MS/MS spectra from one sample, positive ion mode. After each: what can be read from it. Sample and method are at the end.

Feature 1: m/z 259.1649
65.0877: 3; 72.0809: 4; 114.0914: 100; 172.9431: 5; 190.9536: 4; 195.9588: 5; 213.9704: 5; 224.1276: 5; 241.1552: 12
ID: Ion C12H23N2O4+, likely [M+H]+ of C12H22N2O4; structure open. (p = 0.95). Observed at 1.3 min.
Ranked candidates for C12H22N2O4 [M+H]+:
NC(=O)CCCCCNC(=O)CCCCC(=O)O (in silico) 0.15
none of these 0.85
Peak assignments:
241.1552 C12H21N2O3+ loss of H2O
224.1276 C12H18NO3+ loss of H2O + NH3
114.0914 C6H12NO+
72.0809 C4H10N+

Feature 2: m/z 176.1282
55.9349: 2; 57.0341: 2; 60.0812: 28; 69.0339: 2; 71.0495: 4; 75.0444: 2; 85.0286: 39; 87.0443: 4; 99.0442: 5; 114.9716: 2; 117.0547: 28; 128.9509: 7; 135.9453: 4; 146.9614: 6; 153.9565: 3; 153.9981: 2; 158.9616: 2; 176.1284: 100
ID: Ion formula C8H18NO3+; adduct and structure open. (p = 1.00). Observed at 0.5 min.
Ranked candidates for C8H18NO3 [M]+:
(3-carboxy-2-methoxypropyl)-trimethylazanium, COC(CC(=O)O)C[N+](C)(C)C 0.11
[(2R)-2-hydroxy-4-methoxy-4-oxobutyl]-trimethylazanium, COC(=O)CC(O)C[N+](C)(C)C 0.04
none of these 0.85
Peak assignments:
176.1284 C8H18NO3+ (precursor)
117.0547 C5H9O3+ loss of C3H9N
99.0442 C5H7O2+ loss of C3H11NO
87.0443 C4H7O2+ loss of C4H11NO
85.0286 C4H5O2+ loss of C4H13NO
75.0444 C3H7O2+
71.0495 C4H7O+
69.0339 C4H5O+
60.0812 C3H10N+
57.0341 C3H5O+

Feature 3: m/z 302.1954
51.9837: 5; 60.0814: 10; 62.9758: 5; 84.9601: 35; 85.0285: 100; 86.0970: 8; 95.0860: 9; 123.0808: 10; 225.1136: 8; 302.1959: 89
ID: [M+H]+ of CAR 8:1;O, C15H27NO5 (rule-based lipid annotation). Observed at 1.6 min.
Peak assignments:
302.1959 C15H28NO5+ (precursor)
225.1136 C12H17O4+ loss of C3H11NO
123.0808 C8H11O+
95.0860 C7H11+
86.0970 C5H12N+
85.0285 C4H5O2+
60.0814 C3H10N+

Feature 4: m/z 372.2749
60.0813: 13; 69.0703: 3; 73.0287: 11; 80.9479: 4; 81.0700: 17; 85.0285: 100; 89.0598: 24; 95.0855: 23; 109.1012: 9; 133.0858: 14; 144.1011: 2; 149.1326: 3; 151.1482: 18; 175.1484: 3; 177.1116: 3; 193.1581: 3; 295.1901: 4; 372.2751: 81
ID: CAR 13:1;O, C20H37NO5, [M+H]+; acylcarnitine by its class-specific fragments. Observed at 2.7 min.
Peak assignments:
372.2751 C20H38NO5+ (precursor)
295.1901 C17H27O4+ loss of C3H11NO
151.1482 C11H19+
109.1012 C8H13+
95.0855 C7H11+
85.0285 C4H5O2+
81.0700 C6H9+
73.0287 C3H5O2+
60.0813 C3H10N+

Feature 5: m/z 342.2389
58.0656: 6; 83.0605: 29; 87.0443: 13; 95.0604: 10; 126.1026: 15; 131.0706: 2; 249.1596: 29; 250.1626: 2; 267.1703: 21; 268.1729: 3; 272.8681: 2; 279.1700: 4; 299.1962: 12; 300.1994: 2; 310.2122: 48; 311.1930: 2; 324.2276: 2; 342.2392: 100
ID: Ion formula probably C17H32N3O4+. (p = 0.69). Observed at 0.7 min.
Peak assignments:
342.2392 C17H32N3O4+ (precursor)
324.2276 C17H30N3O3+ loss of H2O
310.2122 C16H28N3O3+ loss of CH4O
299.1962 C15H27N2O4+ loss of C2H5N
279.1700 C15H23N2O3+ loss of C2H9NO
267.1703 C14H23N2O3+ loss of C3H9NO
249.1596 C14H21N2O2+ loss of C3H11NO2
131.0706 C6H11O3+
126.1026 C6H12N3+
95.0604 C5H7N2+
87.0443 C4H7O2+
83.0605 C4H7N2+
58.0656 C3H8N+

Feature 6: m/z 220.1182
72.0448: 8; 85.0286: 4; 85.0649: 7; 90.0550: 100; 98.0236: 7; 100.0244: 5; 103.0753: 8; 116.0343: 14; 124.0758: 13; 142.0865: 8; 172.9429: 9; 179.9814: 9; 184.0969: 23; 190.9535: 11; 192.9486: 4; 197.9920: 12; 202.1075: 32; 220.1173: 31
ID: Putatively pantothenic acid (C9H17NO5, [M+H]+): OCC(C)(C)C(O)C(=O)NCCC(=O)O. Belongs to Organic oxygen compounds > Organooxygen compounds. Observed at 0.5 min.
Peak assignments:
220.1173 C9H18NO5+ (precursor)
202.1075 C9H16NO4+ loss of H2O
184.0969 C9H14NO3+ loss of 2 H2O
142.0865 C7H12NO2+ loss of C2H6O3
124.0758 C7H10NO+ loss of C2H8O4
116.0343 C4H6NO3+ (piece *C(=O)NCCC(=O)O)
103.0753 C5H11O2+ (piece *C(O)C(C)(C)CO)
98.0236 C4H4NO2+
90.0550 C3H8NO2+
85.0649 C5H9O+
72.0448 C3H6NO+

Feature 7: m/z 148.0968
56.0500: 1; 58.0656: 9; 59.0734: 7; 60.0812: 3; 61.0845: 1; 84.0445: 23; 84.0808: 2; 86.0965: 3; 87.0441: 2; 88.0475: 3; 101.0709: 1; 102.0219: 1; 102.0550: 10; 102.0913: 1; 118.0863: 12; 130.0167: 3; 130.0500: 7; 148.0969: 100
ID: Ion formula C6H14NO3+; adduct and structure open. (p = 1.00). Observed at 0.3 min.
Peak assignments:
148.0969 C6H14NO3+ (precursor)
118.0863 C5H12NO2+ loss of CH2O
102.0913 C5H12NO+ loss of CH2O2
102.0550 C4H8NO2+ loss of C2H6O
87.0441 C4H7O2+ loss of C2H7NO
86.0965 C5H12N+ loss of CH2O3
84.0808 C5H10N+ loss of CH2O2 + H2O
84.0445 C4H6NO+ loss of C2H8O2
60.0812 C3H10N+ loss of C3H4O3
58.0656 C3H8N+ loss of C3H6O3
56.0500 C3H6N+ loss of C3H8O3

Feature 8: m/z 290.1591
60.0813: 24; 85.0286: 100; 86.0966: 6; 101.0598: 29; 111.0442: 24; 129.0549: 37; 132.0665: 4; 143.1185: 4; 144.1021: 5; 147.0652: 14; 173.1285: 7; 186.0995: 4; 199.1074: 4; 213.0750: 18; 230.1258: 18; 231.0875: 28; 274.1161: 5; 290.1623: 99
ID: [M+H]+ of CAR 6:1;O2, C13H23NO6 (rule-based lipid annotation). Observed at 0.5 min.
Peak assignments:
290.1623 C13H24NO6+ (precursor)
231.0875 C10H15O6+ loss of C3H9N
213.0750 C10H13O5+ loss of C3H11NO
147.0652 C6H11O4+
144.1021 C7H14NO2+
129.0549 C6H9O3+
111.0442 C6H7O2+
101.0598 C5H9O2+
86.0966 C5H12N+
85.0286 C4H5O2+
60.0813 C3H10N+

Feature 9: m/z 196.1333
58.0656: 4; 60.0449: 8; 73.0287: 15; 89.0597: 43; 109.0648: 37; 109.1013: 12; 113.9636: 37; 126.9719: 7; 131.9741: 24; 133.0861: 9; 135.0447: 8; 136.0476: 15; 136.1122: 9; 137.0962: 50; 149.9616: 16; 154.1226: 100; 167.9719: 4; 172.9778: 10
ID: Ion formula C11H18NO2+; adduct and structure open. (p = 0.99). Observed at 2.1 min.
Peak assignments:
154.1226 C9H16NO+ loss of C2H2O
137.0962 C9H13O+ loss of C2H5NO
136.1122 C9H14N+ loss of C2H4O2
109.1013 C8H13+ loss of C3H5NO2
109.0648 C7H9O+ loss of C4H9NO
73.0287 C3H5O2+
60.0449 C2H6NO+

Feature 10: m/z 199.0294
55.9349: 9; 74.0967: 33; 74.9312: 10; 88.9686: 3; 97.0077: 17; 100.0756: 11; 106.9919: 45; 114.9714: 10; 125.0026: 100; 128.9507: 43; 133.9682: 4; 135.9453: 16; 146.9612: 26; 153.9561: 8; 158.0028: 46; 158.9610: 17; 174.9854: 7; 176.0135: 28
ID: No annotation. Observed at 2.0 min.

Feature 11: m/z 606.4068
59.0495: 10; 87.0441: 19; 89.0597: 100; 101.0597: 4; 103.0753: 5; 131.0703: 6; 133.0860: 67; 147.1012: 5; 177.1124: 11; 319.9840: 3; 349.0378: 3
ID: Ion C27H60NO13+, likely [M+NH4]+ of C27H56O13; structure open. (p = 0.99). Observed at 2.5 min.
Peak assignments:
177.1124 C8H17O4+
147.1012 C7H15O3+
133.0860 C6H13O3+
131.0703 C6H11O3+
103.0753 C5H11O2+
89.0597 C4H9O2+
87.0441 C4H7O2+
59.0495 C3H7O+

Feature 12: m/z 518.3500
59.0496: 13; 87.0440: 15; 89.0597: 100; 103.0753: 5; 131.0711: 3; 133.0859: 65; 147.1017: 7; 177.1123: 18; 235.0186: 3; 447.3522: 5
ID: Ion C23H52NO11+, likely [M+NH4]+ of C23H48O11; structure open. Likely class: Organooxygen compounds. (p = 0.97). Observed at 2.4 min.
Peak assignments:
177.1123 C8H17O4+
147.1017 C7H15O3+
133.0859 C6H13O3+
103.0753 C5H11O2+
89.0597 C4H9O2+
87.0440 C4H7O2+
59.0496 C3H7O+

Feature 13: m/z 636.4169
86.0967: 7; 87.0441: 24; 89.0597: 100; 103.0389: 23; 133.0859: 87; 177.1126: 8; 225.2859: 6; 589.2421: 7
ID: Ion C28H62NO14+, likely [M+NH4]+ of C28H58O14; structure open. Likely class: Organooxygen compounds. (p = 0.91). Observed at 2.1 min.
Ranked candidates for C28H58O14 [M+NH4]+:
CCOCCOCCOCCOCCOCCOCCOCCOCCOCCOCCOCCOCCOCCO 0.19
OCCOCCOCCOCCOCCOCCOCCCCOCCOCCOCCOCCOCCOCCO (in silico) 0.13
none of these 0.68
Peak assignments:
177.1126 C8H17O4+
133.0859 C6H13O3+
103.0389 C4H7O3+
89.0597 C4H9O2+
87.0441 C4H7O2+

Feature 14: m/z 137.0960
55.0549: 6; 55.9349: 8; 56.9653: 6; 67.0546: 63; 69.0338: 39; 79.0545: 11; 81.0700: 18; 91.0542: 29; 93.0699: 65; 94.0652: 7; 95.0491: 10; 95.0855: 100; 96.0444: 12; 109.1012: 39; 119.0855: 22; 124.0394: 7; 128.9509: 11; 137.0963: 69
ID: Ion formula C9H13O+; adduct and structure open. (p = 1.00). Observed at 2.2 min.
Peak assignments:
137.0963 C9H13O+ (precursor)
119.0855 C9H11+ loss of H2O
109.1012 C8H13+ loss of CO
95.0855 C7H11+ loss of C2H2O
95.0491 C6H7O+ loss of C3H6
93.0699 C7H9+ loss of C2H4O
91.0542 C7H7+ loss of C2H6O
81.0700 C6H9+ loss of C3H4O
79.0545 C6H7+ loss of C3H6O
69.0338 C4H5O+ loss of C5H8
67.0546 C5H7+ loss of C4H6O
55.0549 C4H7+ loss of C5H6O

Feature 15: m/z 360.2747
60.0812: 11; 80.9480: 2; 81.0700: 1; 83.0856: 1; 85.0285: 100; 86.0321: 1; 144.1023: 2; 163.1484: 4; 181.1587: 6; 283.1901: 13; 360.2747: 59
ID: Lipid: CAR 12:0;O (C19H37NO5, [M+H]+). Observed at 2.7 min.
Peak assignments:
360.2747 C19H38NO5+ (precursor)
283.1901 C16H27O4+ loss of C3H11NO
181.1587 C12H21O+
163.1484 C12H19+
85.0285 C4H5O2+
60.0812 C3H10N+

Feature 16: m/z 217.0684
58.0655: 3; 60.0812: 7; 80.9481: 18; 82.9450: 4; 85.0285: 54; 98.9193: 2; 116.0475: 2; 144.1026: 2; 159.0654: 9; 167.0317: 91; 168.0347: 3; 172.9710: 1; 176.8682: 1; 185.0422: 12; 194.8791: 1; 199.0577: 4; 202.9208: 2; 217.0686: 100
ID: Ion C7H14NaO6+, likely [M+Na]+ of C7H14O6; structure open. (p = 0.93). Observed at 0.3 min.
Peak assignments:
217.0686 C7H14NaO6+ (precursor)
199.0577 C7H12NaO5+ loss of H2O
185.0422 C6H10NaO5+ loss of CH4O
159.0654 C7H11O4+ loss of H3NaO2
85.0285 C4H5O2+

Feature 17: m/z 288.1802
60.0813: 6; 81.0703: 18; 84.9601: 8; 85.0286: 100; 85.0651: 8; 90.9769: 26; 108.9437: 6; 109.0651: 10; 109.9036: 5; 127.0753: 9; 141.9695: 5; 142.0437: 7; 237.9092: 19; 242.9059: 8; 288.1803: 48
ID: Lipid: CAR 7:1;O (C14H25NO5, [M+H]+). Observed at 0.7 min.
Peak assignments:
288.1803 C14H26NO5+ (precursor)
127.0753 C7H11O2+
109.0651 C7H9O+
85.0651 C5H9O+
85.0286 C4H5O2+
81.0703 C6H9+
60.0813 C3H10N+

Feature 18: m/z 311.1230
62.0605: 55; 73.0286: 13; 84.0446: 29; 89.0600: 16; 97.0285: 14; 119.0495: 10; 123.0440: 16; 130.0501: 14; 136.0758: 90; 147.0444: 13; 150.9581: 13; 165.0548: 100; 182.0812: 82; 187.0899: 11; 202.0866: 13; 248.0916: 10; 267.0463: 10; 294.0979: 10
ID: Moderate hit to Glutamyltyrosine, NC(CCC(=O)NC(Cc1ccc(O)cc1)C(=O)O)C(=O)O; C14H18N2O6 as [M+H]+. The formula is firmer than the structure. Observed at 0.5 min.
Peak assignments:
294.0979 C14H16NO6+ loss of NH3
248.0916 C13H14NO4+ loss of CH5NO2
202.0866 C12H12NO2+
182.0812 C9H12NO3+
165.0548 C9H9O3+
147.0444 C9H7O2+
136.0758 C8H10NO+
130.0501 C5H8NO3+
123.0440 C7H7O2+
119.0495 C8H7O+
84.0446 C4H6NO+

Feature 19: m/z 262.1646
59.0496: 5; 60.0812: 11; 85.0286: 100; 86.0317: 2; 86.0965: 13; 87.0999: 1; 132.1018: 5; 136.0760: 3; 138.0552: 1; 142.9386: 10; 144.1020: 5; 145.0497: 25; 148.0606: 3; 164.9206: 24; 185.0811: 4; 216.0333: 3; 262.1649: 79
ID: Lipid: CAR 5:0;O (C12H23NO5, [M+H]+). Observed at 0.4 min.
Peak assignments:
262.1649 C12H24NO5+ (precursor)
145.0497 C6H9O4+
144.1020 C7H14NO2+
132.1018 C6H14NO2+
86.0965 C5H12N+
85.0286 C4H5O2+
60.0812 C3H10N+
59.0496 C3H7O+

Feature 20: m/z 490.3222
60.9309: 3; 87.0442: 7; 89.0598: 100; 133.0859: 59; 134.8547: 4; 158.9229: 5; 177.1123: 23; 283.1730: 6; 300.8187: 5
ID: Ion C21H48NO11+, likely [M+NH4]+ of C21H44O11; structure open. Likely class: Organooxygen compounds. (p = 0.99). Observed at 2.1 min.
Ranked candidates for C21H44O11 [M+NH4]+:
COCCOCCOCCOCCOCCOCCOCCOCCOCCOCCO 0.30
OCCOCCOCCOCCOCCCOCCOCCOCCOCCOCCO (in silico) 0.03
CC(O)COCCOCCOCCOCCOCCOCCOCCOCCOCCO 0.03
none of these 0.64
Peak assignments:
177.1123 C8H17O4+
133.0859 C6H13O3+
89.0598 C4H9O2+
87.0442 C4H7O2+

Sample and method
Source given for the study: environmental samples
Instrument: Q Exactive
Preparation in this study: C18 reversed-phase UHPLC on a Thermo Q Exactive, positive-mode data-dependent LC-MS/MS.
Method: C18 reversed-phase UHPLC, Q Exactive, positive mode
Dataset: EMP 500 Metabolomics
